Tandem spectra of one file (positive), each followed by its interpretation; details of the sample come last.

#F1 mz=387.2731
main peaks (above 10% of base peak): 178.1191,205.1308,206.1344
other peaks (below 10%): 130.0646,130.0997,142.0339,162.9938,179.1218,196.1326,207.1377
Ion formula C20H36N4NaO2+; adduct and structure open. Observed at 240 s.
Annotated peaks: 205.1308 = C10H18N2NaO+ | 196.1326 = C11H18NO2+

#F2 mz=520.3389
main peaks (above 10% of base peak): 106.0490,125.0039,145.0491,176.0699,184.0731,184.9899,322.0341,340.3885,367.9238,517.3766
Lipid: LPC 18:2 (C26H50NO7P, [M+H]+). Observed at 385 s.
Annotated peaks: 184.0731 = C5H15NO4P+ | 176.0699 = C10H10NO2+ | 145.0491 = C6H9O4+ | 106.0490 = C3H8NO3+

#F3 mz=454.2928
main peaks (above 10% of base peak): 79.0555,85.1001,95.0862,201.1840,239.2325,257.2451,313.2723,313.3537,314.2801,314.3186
Lipid: LPE 16:0 (C21H44NO7P, [M+H]+). Observed at 395 s.
Annotated peaks: 313.2723 = C19H37O3+ | 201.1840 = C12H25O2+ | 95.0862 = C7H11+ | 85.1001 = C6H13+ | 79.0555 = C6H7+

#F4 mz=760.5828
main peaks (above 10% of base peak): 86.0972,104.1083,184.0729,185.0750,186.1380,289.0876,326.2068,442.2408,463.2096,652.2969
Lipid: PC 34:1 (C42H82NO8P, [M+H]+). Observed at 413 s.
Annotated peaks: 326.2068 = C14H33NO5P+ | 184.0729 = C5H15NO4P+ | 104.1083 = C5H14NO+ | 86.0972 = C5H12N+

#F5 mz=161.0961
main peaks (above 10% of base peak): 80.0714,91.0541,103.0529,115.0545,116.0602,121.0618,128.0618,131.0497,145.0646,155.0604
Ion formula C11H13O+; adduct and structure open. Observed at 428 s.
Annotated peaks: 145.0646 = C10H9O+ | 131.0497 = C9H7O+ | 115.0545 = C9H7+ | 103.0529 = C8H7+ | 91.0541 = C7H7+

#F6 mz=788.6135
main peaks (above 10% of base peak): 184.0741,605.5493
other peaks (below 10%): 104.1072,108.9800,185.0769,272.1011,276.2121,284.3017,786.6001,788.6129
[M+H]+ of PC 36:1, C44H86NO8P (rule-based lipid annotation). Observed at 479 s.
Annotated peaks: 788.6129 = C44H87NO8P+ (precursor) | 605.5493 = C39H73O4+ | 184.0741 = C5H15NO4P+ | 104.1072 = C5H14NO+

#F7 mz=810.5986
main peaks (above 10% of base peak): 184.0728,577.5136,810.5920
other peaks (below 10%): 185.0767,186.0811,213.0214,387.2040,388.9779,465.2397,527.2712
Level 3: PC 38:4 | C46H84NO8P | [M+H]+. Observed at 500 s.
Annotated peaks: 810.5920 = C46H85NO8P+ (precursor) | 184.0728 = C5H15NO4P+

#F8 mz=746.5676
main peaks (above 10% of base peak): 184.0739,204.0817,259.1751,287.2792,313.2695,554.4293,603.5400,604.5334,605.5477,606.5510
Ion formula C41H81NO8P+; adduct and structure open. Class: Glycerophospholipids. Observed at 522 s.
Annotated peaks: 605.5477 = C39H73O4+ | 604.5334 = C38H70NO4+ | 603.5400 = C39H71O4+ | 204.0817 = C15H10N+ | 184.0739 = C5H15NO4P+

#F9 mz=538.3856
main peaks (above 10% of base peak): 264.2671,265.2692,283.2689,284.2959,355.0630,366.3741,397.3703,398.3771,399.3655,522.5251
Tentative composition C27H57NO7P+. Class: Glycerophospholipids. Observed at 531 s.
Annotated peaks: 397.3703 = C25H49O3+ | 366.3741 = C24H48NO+ | 284.2959 = C18H38NO+ | 264.2671 = C18H34N+

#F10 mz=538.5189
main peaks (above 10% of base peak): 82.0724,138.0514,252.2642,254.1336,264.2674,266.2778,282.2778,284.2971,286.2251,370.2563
ceramide; Cer 18:1;O2/16:0; C34H67NO3; [M+H]+. Observed at 563 s.
Annotated peaks: 284.2971 = C18H38NO+ | 282.2778 = C18H36NO+ | 264.2674 = C18H34N+

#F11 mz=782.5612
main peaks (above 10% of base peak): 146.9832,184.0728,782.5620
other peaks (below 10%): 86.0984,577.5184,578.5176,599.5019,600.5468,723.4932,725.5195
Ion formula C42H82NNaO8P+; adduct and structure open. Class: Glycerophospholipids. Observed at 565 s.
Annotated peaks: 782.5620 = C42H82NNaO8P+ (precursor) | 723.4932 = C39H73NaO8P+ | 578.5176 = C36H68NO4+ | 146.9832 = C4H4O4P+

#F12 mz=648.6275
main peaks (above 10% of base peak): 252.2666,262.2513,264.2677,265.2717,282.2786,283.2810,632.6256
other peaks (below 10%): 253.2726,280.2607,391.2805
[M+H]+ of Cer 18:1;O2/24:1, C42H81NO3 (rule-based lipid annotation). Observed at 613 s.
Annotated peaks: 282.2786 = C18H36NO+ | 264.2677 = C18H34N+ | 262.2513 = C18H32N+ | 252.2666 = C17H34N+

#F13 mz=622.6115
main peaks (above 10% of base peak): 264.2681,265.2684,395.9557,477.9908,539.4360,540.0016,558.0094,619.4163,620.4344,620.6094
[M+H]+ of Cer 18:1;O2/22:0, C40H79NO3 (rule-based lipid annotation). Observed at 633 s.
Annotated peaks: 264.2681 = C18H34N+

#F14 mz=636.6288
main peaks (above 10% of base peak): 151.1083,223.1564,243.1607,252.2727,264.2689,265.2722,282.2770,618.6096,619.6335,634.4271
Cer 18:1;O2/23:0, C41H81NO3, [M+H]+; ceramide by its class-specific fragments. Observed at 636 s.
Annotated peaks: 282.2770 = C18H36NO+ | 264.2689 = C18H34N+

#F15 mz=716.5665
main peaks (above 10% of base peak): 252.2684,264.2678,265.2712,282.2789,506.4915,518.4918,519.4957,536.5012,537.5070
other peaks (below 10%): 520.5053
C40H78NO9+; most likely C40H77NO9 as [M+H]+. No structure assigned. Class: Sphingolipids. Observed at 638 s.
Annotated peaks: 537.5070 = C38H65O+ | 536.5012 = C34H66NO3+ | 520.5053 = C34H66NO2+ | 519.4957 = C38H63+ | 518.4918 = C34H64NO2+ | 506.4915 = C33H64NO2+ | 282.2789 = C18H36NO+ | 264.2678 = C18H34N+ | 252.2684 = C17H34N+

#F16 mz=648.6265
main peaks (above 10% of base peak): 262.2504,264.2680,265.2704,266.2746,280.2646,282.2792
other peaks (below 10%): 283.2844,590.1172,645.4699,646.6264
Level 3: Cer 18:1;O2/24:1 | C42H81NO3 | [M+H]+. Observed at 643 s.
Annotated peaks: 282.2792 = C18H36NO+ | 280.2646 = C18H34NO+ | 264.2680 = C18H34N+

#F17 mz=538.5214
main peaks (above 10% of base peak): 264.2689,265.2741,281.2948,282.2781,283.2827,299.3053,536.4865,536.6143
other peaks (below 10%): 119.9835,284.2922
Lipid: Cer 18:1;O2/16:0 (C34H67NO3, [M+H]+). Observed at 660 s.
Annotated peaks: 282.2781 = C18H36NO+ | 264.2689 = C18H34N+

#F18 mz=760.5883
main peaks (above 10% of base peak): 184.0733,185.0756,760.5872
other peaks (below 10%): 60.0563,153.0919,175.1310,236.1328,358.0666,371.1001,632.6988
[M+H]+ of PC 34:1, C42H82NO8P (rule-based lipid annotation). Observed at 699 s.
Annotated peaks: 760.5872 = C42H83NO8P+ (precursor) | 184.0733 = C5H15NO4P+ | 153.0919 = C9H13O2+

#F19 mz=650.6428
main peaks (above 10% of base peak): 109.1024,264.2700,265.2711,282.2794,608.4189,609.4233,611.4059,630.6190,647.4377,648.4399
Head-group and chain ions give ceramide: Cer 18:1;O2/24:0, C42H83NO3, [M+H]+. Observed at 701 s.
Annotated peaks: 282.2794 = C18H36NO+ | 264.2700 = C18H34N+ | 109.1024 = C8H13+

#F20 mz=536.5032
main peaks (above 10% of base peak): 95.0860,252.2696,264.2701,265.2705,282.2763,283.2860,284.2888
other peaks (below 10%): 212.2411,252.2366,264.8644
Level 3: Cer 18:1;O2/16:1 | C34H65NO3 | [M+H]+. Observed at 710 s.
Annotated peaks: 264.2701 = C18H34N+ | 252.2696 = C17H34N+ | 95.0860 = C7H11+

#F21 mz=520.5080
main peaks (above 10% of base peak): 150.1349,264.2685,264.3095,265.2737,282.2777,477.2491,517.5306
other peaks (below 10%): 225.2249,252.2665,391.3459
Cer 18:1;O2/16:0, C34H67NO3, [M+H-H2O]+; ceramide by its class-specific fragments. Observed at 750 s.
Annotated peaks: 282.2777 = C18H36NO+ | 264.2685 = C18H34N+ | 252.2665 = C17H34N+

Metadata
Study organism: Homo sapiens
Instrument: maXis
Preparation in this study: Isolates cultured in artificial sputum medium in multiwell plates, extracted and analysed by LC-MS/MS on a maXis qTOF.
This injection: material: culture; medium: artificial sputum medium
Dataset: CF Strains ASM Media
